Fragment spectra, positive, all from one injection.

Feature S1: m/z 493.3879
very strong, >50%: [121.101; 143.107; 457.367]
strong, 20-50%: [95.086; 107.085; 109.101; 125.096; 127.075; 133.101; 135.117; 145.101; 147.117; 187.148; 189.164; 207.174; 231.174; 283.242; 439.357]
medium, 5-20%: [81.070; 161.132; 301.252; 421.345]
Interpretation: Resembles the [M+H]+ spectrum of Panaxatriol (CC1(C)CCCC(C)(C2CCC3(C)C2C(O)CC2C4(C)CCC(O)C(C)(C)C4C(O)CC23C)O1, m/z 477.3938); the precursor differs by +O. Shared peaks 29, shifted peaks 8. Likely C30H52O5, observed as [M+H]+. Suggests an extra oxygen (hydroxylated or oxidized form). Treat the relationship as a lead only. Eluted at 5.7 min.
Annotated peaks: 457.367 C30H49O3+ (loss of 2 H2O); 439.357 C30H47O2+ (loss of 3 H2O); 421.345 C30H45O+ (loss of H8O4); 231.174 C16H23O+; 207.174 C14H23O+; 189.164 C14H21+; 187.148 C14H19+; 161.132 C12H17+; 147.117 C11H15+; 145.101 C11H13+; 143.107 C8H15O2+; 133.101 C10H13+; 125.096 C8H13O+; 109.101 C8H13+; 107.085 C8H11+; 95.086 C7H11+; 81.070 C6H9+

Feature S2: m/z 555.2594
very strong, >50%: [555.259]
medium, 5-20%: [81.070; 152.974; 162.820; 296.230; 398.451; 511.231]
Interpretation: Unassigned. Eluted at 5.7 min.

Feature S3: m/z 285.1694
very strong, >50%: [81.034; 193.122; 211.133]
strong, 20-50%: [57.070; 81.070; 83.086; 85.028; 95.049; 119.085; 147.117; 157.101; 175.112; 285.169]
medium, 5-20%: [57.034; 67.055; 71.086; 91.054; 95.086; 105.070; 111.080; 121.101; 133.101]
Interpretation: Composition C15H25O5+; not identified further. Likely class: Fatty Acyls. (p = 1.00). Eluted at 5.7 min.
Annotated peaks: 285.169 precursor; 211.133 C12H19O3+ (loss of C3H6O2); 193.122 C12H17O2+ (loss of C3H8O3); 175.112 C12H15O+ (loss of C3H10O4); 157.101 C12H13+ (loss of C3H12O5); 147.117 C11H15+ (loss of C4H10O5); 133.101 C10H13+ (loss of C5H12O5); 119.085 C9H11+ (loss of C6H14O5); 111.080 C7H11O+ (loss of C8H14O4); 105.070 C8H9+ (loss of C7H16O5); 95.086 C7H11+ (loss of C8H14O5); 95.049 C6H7O+ (loss of C9H18O4); 91.054 C7H7+ (loss of C8H18O5); 85.028 C4H5O2+; 83.086 C6H11+; 81.070 C6H9+; 81.034 C5H5O+; 71.086 C5H11+; 67.055 C5H7+; 57.070 C4H9+; 57.034 C3H5O+

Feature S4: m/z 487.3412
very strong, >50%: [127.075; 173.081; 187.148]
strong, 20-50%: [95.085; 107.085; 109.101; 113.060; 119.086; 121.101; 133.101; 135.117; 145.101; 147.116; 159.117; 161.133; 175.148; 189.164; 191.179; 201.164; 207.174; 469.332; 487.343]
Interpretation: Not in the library, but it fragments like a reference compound (CC(=CCCC(C)C1CCC2(C)C3=CCC4C(C)(C)C(=O)CCC4(C)C3CCC12C)C(=O)O) offset by +31.9898 = +O2. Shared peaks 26, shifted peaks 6. So [M+H]+ of C30H46O5. Treat the relationship as a lead only. Eluted at 5.8 min.
Annotated peaks: 487.343 precursor; 469.332 C30H45O4+ (loss of H2O); 207.174 C14H23O+; 201.164 C15H21+; 189.164 C14H21+; 187.148 C14H19+; 175.148 C13H19+; 173.081 C8H13O4+; 161.133 C12H17+; 159.117 C12H15+; 147.116 C11H15+; 145.101 C11H13+; 133.101 C10H13+; 127.075 C7H11O2+; 119.086 C9H11+; 113.060 C6H9O2+; 109.101 C8H13+; 107.085 C8H11+; 95.085 C7H11+

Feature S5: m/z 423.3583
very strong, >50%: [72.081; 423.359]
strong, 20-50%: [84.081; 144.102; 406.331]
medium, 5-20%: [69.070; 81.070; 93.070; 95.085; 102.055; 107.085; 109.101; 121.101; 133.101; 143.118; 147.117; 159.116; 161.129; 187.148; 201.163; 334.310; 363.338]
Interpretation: C25H47N2O3+; most likely C25H46N2O3 as [M+H]+. No structure assigned. (p = 0.91). Eluted at 5.9 min.
Annotated peaks: 423.359 precursor; 406.331 C25H44NO3+ (loss of NH3); 334.310 C22H40NO+ (loss of C3H7NO2); 201.163 C15H21+; 187.148 C14H19+; 161.129 C7H17N2O2+; 159.116 C12H15+; 147.117 C11H15+; 144.102 C7H14NO2+; 143.118 C7H15N2O+; 133.101 C10H13+; 109.101 C8H13+; 107.085 C8H11+; 102.055 C4H8NO2+; 95.085 C7H11+; 93.070 C7H9+; 84.081 C5H10N+; 81.070 C6H9+; 72.081 C4H10N+; 69.070 C5H9+

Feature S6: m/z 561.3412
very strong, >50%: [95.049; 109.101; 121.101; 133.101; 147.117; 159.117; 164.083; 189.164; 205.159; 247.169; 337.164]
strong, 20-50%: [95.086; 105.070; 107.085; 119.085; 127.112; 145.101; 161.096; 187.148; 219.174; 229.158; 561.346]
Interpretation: Composition C32H49O8+; not identified further. (p = 1.00). Eluted at 5.9 min.
Structure candidates, most likely first: 8% Cochlioquinol iii, CCC(C)C(O)C(C)C1=C(CC(C)=O)C(=O)C2=C(OC3(C)CCC4OC(C(C)(C)O)CCC4(C)C3C2O)C1(O)OC as [M+H-H2O]+; 3% CC(=O)OC1CC2C3(C)CCC(OC(=O)CC(=O)O)C(C)(C)C3CCC2(C)C2(C)CCC(C3(C)CCC(=O)O3)C12 as [M+H]+; 89% other
Annotated peaks: 561.346 precursor; 337.164 C18H25O6+; 247.169 C16H23O2+; 229.158 C16H21O+; 219.174 C15H23O+; 205.159 C14H21O+; 189.164 C14H21+; 187.148 C14H19+; 164.083 C10H12O2+•; 161.096 C11H13O+; 159.117 C12H15+; 147.117 C11H15+; 145.101 C11H13+; 133.101 C10H13+; 127.112 C8H15O+; 119.085 C9H11+; 109.101 C8H13+; 107.085 C8H11+; 105.070 C8H9+; 95.086 C7H11+; 95.049 C6H7O+

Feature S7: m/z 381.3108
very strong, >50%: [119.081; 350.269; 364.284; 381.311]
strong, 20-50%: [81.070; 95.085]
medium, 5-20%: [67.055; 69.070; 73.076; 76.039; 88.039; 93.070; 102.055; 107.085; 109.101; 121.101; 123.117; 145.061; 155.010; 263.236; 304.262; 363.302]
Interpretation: C22H41N2O3+; most likely C22H40N2O3 as [M+H]+. No structure assigned. (p = 0.88). Eluted at 6.1 min.
Annotated peaks: 381.311 precursor; 364.284 C22H38NO3+ (loss of NH3); 350.269 C21H36NO3+ (loss of CH5N); 263.236 C18H31O+ (loss of C4H10N2O2); 145.061 C5H9N2O3+; 123.117 C9H15+; 119.081 C4H11N2O2+; 109.101 C8H13+; 107.085 C8H11+; 102.055 C4H8NO2+; 95.085 C7H11+; 93.070 C7H9+; 88.039 C3H6NO2+; 81.070 C6H9+; 76.039 C2H6NO2+; 73.076 C3H9N2+; 69.070 C5H9+; 67.055 C5H7+

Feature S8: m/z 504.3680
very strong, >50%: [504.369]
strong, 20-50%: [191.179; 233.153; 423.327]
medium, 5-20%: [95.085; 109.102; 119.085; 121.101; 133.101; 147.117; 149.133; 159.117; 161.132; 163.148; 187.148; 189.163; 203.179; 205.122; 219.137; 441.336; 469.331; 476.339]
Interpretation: Composition C30H50NO5+; not identified further. (p = 0.99). Eluted at 6.1 min.
Annotated peaks: 504.369 precursor; 469.331 C30H45O4+ (loss of H2O + NH3); 441.336 C29H45O3+ (loss of CH5NO2); 423.327 C29H43O2+ (loss of CH7NO3); 233.153 C15H21O2+; 219.137 C14H19O2+; 205.122 C13H17O2+; 203.179 C15H23+; 191.179 C14H23+; 189.163 C14H21+; 187.148 C14H19+; 163.148 C12H19+; 161.132 C12H17+; 159.117 C12H15+; 149.133 C11H17+; 147.117 C11H15+; 133.101 C10H13+; 119.085 C9H11+; 109.102 C8H13+; 95.085 C7H11+

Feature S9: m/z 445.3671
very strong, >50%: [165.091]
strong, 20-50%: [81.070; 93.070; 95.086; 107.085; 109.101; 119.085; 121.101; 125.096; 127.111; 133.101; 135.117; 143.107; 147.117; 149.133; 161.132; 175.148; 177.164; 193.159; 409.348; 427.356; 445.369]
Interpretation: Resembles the [M+H]+ spectrum of Dipterocarpol (CC(C)=CCCC(C)(O)C1CCC2(C)C1CCC1C3(C)CCC(=O)C(C)(C)C3CCC12C, m/z 443.3884); the precursor differs by +O -CH2. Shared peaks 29, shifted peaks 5. Likely C29H48O3, observed as [M+H]+. The scaffold is a hypothesis. Eluted at 6.3 min.
Annotated peaks: 445.369 precursor; 427.356 C29H47O2+ (loss of H2O); 193.159 C13H21O+; 177.164 C13H21+; 175.148 C13H19+; 161.132 C12H17+; 149.133 C11H17+; 147.117 C11H15+; 133.101 C10H13+; 127.111 C8H15O+; 125.096 C8H13O+; 119.085 C9H11+; 109.101 C8H13+; 107.085 C8H11+; 95.086 C7H11+; 93.070 C7H9+; 81.070 C6H9+

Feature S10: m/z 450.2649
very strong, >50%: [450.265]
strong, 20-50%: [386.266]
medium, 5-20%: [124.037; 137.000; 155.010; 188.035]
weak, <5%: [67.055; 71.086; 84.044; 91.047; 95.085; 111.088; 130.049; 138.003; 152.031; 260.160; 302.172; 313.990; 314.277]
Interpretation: C23H41NNaO4S+; most likely C23H41NO4S as [M+Na]+. No structure assigned. Another ion of the same compound would help confirm this. (p = 0.91). Eluted at 6.5 min.
Annotated peaks: 450.265 precursor; 386.266 C22H37NNaO3+ (loss of CH4OS); 302.172 C16H25NNaO3+ (loss of C7H16OS); 152.031 C5H7NNaO3+; 130.049 C5H8NO3+; 124.037 C4H7NNaO2+; 95.085 C7H11+; 84.044 C4H6NO+; 71.086 C5H11+; 67.055 C5H7+

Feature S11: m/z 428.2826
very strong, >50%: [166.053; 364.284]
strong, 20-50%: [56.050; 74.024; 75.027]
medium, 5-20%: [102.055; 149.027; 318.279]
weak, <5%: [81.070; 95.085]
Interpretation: C23H42NO4S+; most likely C23H41NO4S as [M+H]+. No structure assigned. Likely class: Carboxylic acids and derivatives. (p = 0.98). Eluted at 6.5 min.
Annotated peaks: 364.284 C22H38NO3+ (loss of CH4OS); 318.279 C21H36NO+ (loss of C2H6O3S); 166.053 C5H12NO3S+; 149.027 C5H9O3S+; 102.055 C4H8NO2+; 95.085 C7H11+; 81.070 C6H9+; 75.027 C3H7S+; 74.024 C2H4NO2+; 56.050 C3H6N+

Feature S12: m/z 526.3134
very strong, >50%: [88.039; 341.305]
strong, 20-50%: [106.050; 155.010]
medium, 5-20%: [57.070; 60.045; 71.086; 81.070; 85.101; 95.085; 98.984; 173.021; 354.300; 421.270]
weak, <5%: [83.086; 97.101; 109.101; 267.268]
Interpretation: Level 3: C24H48NO9P | [M+H]+ | LPS 18:0 or isomer. Branching and the place of the chain on the backbone are not determined. Eluted at 6.8 min.
Annotated peaks: 421.270 C21H42O6P+ (loss of C3H7NO3); 354.300 C21H40NO3+ (loss of C3H9O6P); 341.305 C21H41O3+ (loss of C3H8NO6P); 267.268 C18H35O+; 173.021 C3H10O6P+; 155.010 C3H8O5P+; 109.101 C8H13+; 106.050 C3H8NO3+; 98.984 H4O4P+; 97.101 C7H13+; 95.085 C7H11+

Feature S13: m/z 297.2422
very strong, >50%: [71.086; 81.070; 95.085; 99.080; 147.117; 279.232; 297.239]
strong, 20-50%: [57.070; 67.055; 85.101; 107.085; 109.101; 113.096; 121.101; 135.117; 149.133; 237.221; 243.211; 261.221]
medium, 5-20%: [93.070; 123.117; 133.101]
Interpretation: Lipid FA 18:1;O2 (C18H34O4, [M+H-H2O]+), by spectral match. Only the carbons, unsaturation and extra oxygens of the chain are known. Eluted at 6.8 min.
Annotated peaks: 297.239 precursor; 279.232 C18H31O2+ (loss of H2O); 261.221 C18H29O+ (loss of 2 H2O); 243.211 C18H27+ (loss of 3 H2O); 149.133 C11H17+ (loss of C7H16O3); 147.117 C11H15+ (loss of C7H18O3); 133.101 C10H13+ (loss of C8H20O3); 123.117 C9H15+ (loss of C9H18O3); 113.096 C7H13O+ (loss of C11H20O2); 109.101 C8H13+ (loss of C10H20O3); 107.085 C8H11+ (loss of C10H22O3); 99.080 C6H11O+ (loss of C12H22O2); 95.085 C7H11+; 93.070 C7H9+; 85.101 C6H13+; 81.070 C6H9+; 71.086 C5H11+; 67.055 C5H7+; 57.070 C4H9+

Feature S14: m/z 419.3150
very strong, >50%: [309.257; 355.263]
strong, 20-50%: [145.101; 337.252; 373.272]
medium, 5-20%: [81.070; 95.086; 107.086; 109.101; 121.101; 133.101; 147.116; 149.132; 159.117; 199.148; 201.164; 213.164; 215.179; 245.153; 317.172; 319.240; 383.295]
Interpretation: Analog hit: a known compound | CC(CCC(=O)OCCCO)C1CCC2C3CCC4CC(O)CCC4(C)C3CC(=O)C12C | [M+H]+ | delta -30.0106 | -CH2O. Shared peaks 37, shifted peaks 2. Likely C26H42O4, observed as [M+H]+. Eluted at 6.8 min.
Annotated peaks: 383.295 C26H39O2+ (loss of 2 H2O); 355.263 C24H35O2+ (loss of C2H8O2); 337.252 C24H33O+ (loss of C2H10O3); 309.257 C23H33+ (loss of C3H10O4); 245.153 C16H21O2+ (loss of C10H22O2); 215.179 C16H23+; 213.164 C16H21+; 201.164 C15H21+; 199.148 C15H19+; 159.117 C12H15+; 149.132 C11H17+; 147.116 C11H15+; 145.101 C11H13+; 133.101 C10H13+; 109.101 C8H13+; 107.086 C8H11+; 95.086 C7H11+; 81.070 C6H9+

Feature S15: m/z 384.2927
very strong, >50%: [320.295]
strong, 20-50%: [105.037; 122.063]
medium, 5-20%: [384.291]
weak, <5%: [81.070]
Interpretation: Ion formula probably C22H42NO2S+. (p = 0.58). Eluted at 6.8 min.
Annotated peaks: 384.291 precursor; 320.295 C21H38NO+ (loss of CH4OS); 122.063 C4H12NOS+; 105.037 C4H9OS+; 81.070 C6H9+

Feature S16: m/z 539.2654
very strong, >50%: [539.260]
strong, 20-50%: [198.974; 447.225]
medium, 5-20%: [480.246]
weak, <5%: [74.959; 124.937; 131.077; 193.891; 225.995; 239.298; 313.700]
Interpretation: No annotation. Eluted at 6.9 min.

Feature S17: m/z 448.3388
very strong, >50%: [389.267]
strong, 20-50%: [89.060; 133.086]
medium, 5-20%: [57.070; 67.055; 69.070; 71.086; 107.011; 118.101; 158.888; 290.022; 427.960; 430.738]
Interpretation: Composition C25H47NNaO4+; not identified further. Likely class: Fatty Acyls. Another ion of the same compound would help confirm this. (p = 0.98). Eluted at 7.0 min.
Annotated peaks: 389.267 C22H38NaO4+ (loss of C3H9N); 107.011 C4H4NaO2+; 71.086 C5H11+; 69.070 C5H9+; 67.055 C5H7+; 57.070 C4H9+

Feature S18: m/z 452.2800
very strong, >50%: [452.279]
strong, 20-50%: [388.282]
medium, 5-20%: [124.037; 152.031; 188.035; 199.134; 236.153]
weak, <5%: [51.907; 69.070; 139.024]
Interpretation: C23H43NNaO4S+; most likely C23H43NO4S as [M+Na]+. No structure assigned. (p = 0.93). Eluted at 7.0 min.
Annotated peaks: 452.279 precursor; 388.282 C22H39NNaO3+ (loss of CH4OS); 188.035 C5H11NNaO3S+; 152.031 C5H7NNaO3+; 124.037 C4H7NNaO2+; 69.070 C5H9+

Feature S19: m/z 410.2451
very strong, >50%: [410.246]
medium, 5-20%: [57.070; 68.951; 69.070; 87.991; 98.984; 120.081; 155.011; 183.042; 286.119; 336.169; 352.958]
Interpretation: Composition C27H33NNaO+; not identified further. Another ion of the same compound would help confirm this. (p = 0.94). Eluted at 7.5 min.
Annotated peaks: 410.246 precursor; 286.119 C18H17NNaO+ (loss of C9H16); 120.081 C8H10N+; 87.991 C4HNaO+•; 69.070 C5H9+; 57.070 C4H9+

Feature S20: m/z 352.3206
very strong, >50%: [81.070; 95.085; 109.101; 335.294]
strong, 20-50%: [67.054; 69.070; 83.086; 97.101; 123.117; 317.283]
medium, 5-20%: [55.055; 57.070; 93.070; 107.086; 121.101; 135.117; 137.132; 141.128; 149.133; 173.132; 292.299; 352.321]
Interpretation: C22H42NO2+; most likely C22H38O2 as [M+NH4]+. No structure assigned. (p = 0.90). Eluted at 7.6 min.
Annotated peaks: 352.321 precursor; 335.294 C22H39O2+ (loss of NH3); 292.299 C20H38N+ (loss of C2H4O2); 173.132 C13H17+ (loss of C9H25NO2); 149.133 C11H17+; 141.128 C9H17O+; 137.132 C10H17+; 123.117 C9H15+; 109.101 C8H13+; 107.086 C8H11+; 97.101 C7H13+; 95.085 C7H11+; 93.070 C7H9+; 83.086 C6H11+; 81.070 C6H9+; 69.070 C5H9+; 67.054 C5H7+; 57.070 C4H9+; 55.055 C4H7+

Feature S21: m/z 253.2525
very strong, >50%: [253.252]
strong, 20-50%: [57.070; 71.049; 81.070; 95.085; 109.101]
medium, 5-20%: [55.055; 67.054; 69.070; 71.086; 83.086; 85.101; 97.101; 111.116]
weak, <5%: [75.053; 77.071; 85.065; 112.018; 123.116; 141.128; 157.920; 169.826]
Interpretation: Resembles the [M+H-H2O]+ spectrum of stearic acid (CCCCCCCCCCCCCCCCCC(=O)O, m/z 267.2682); the precursor differs by -CH2. 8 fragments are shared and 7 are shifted. That gives C17H33O+. The formula is firmer than the structure. Eluted at 7.7 min.
Annotated peaks: 253.252 precursor; 123.116 C9H15+ (loss of C8H18O); 111.116 C8H15+ (loss of C9H18O); 109.101 C8H13+ (loss of C9H20O); 97.101 C7H13+ (loss of C10H20O); 95.085 C7H11+ (loss of C10H22O); 85.101 C6H13+ (loss of C11H20O); 85.065 C5H9O+ (loss of C12H24); 83.086 C6H11+ (loss of C11H22O); 81.070 C6H9+ (loss of C11H24O); 71.086 C5H11+ (loss of C12H22O); 71.049 C4H7O+ (loss of C13H26); 69.070 C5H9+ (loss of C12H24O); 67.054 C5H7+ (loss of C12H26O); 57.070 C4H9+ (loss of C13H24O); 55.055 C4H7+ (loss of C13H26O)

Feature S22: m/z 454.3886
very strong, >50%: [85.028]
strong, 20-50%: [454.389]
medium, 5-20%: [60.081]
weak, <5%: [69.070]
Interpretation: Composition C27H52NO4+; not identified further. (p = 1.00). Eluted at 7.8 min.
Annotated peaks: 454.389 precursor; 85.028 C4H5O2+; 69.070 C5H9+; 60.081 C3H10N+

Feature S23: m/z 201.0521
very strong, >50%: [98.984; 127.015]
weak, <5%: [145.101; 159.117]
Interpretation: C5H14O6P+; most likely C5H13O6P as [M+H]+. No structure assigned. (p = 0.99). Eluted at 7.8 min.
Structure candidates for C5H13O6P [M+H]+, most likely first: 39% 2,3-dihydroxypropyl ethyl hydrogen phosphate, CCOP(=O)(O)OCC(O)CO; 19% 1,3-dihydroxypropan-2-yl ethyl hydrogen phosphate, CCOP(=O)(O)OC(CO)CO; 42% other
Annotated peaks: 127.015 C2H8O4P+ (loss of C3H6O2); 98.984 H4O4P+ (loss of C5H10O2)

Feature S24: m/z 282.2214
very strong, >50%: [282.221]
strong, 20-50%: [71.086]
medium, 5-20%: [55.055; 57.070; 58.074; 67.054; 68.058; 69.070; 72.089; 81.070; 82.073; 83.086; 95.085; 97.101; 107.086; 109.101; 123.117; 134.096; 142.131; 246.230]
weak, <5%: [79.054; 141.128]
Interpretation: Composition C20H28N+; not identified further. (p = 0.99). Eluted at 8.2 min.
Annotated peaks: 282.221 precursor; 134.096 C9H12N+ (loss of C11H16); 123.117 C9H15+ (loss of C11H13N); 109.101 C8H13+ (loss of C12H15N); 107.086 C8H11+ (loss of C12H17N); 97.101 C7H13+ (loss of C13H15N); 95.085 C7H11+ (loss of C13H17N); 83.086 C6H11+ (loss of C14H17N); 81.070 C6H9+; 79.054 C6H7+; 71.086 C5H11+; 69.070 C5H9+; 67.054 C5H7+; 57.070 C4H9+; 55.055 C4H7+

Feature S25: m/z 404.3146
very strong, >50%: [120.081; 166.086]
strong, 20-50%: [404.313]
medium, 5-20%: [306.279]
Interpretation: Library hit: Phe-C16:0; C25H41NO3; [M+H]+; CCCCCCCCCCCCCCCC(=O)NC(Cc1ccccc1)C(=O)O. The isomer FA 16:0 amide of phenylalanine fits about as well. Eluted at 8.2 min.
Annotated peaks: 404.313 precursor; 166.086 C9H12NO2+; 120.081 C8H10N+

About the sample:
Source given for the study: environmental samples
Acquired on: Q Exactive
Method: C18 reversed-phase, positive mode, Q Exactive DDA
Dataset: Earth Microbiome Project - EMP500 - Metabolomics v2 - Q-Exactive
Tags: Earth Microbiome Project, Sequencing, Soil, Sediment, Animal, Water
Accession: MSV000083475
